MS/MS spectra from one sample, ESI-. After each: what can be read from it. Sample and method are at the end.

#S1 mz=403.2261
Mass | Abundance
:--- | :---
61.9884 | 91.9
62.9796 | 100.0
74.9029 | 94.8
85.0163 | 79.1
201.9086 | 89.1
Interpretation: Unassigned. Collision energy 27.5.

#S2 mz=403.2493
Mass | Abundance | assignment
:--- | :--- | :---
117.0347 | 15.0 | C8H5O-
119.0504 | 28.8 | C8H7O-
145.0296 | 100.0 | C9H5O2-
146.0333 | 4.8 | 
163.0402 | 15.7 | C9H7O3-
257.2128 | 7.5 | C15H29O3-
403.2489 | 35.4 | C24H35O5- precursor
Interpretation: C24H35O5-; most likely C24H36O5 as [M-H]-. No structure assigned. Likely class: Cinnamic acids and derivatives. Collision energy 27.5.
Structure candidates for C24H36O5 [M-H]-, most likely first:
- 16% O=C(O)CCCCCCCCCCCCCCOC(=O)C=Cc1ccc(O)cc1 (in silico)
- 84% something else

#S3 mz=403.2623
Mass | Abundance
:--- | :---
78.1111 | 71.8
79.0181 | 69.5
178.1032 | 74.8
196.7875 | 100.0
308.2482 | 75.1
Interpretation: No annotation. Collision energy 27.5.

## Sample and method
Species named by the depositors: Leonurus japonicus
MS platform: Q Exactive
Dataset: Reference metabolome of Leonurus japonicus, several tissues, redundant spectra removed
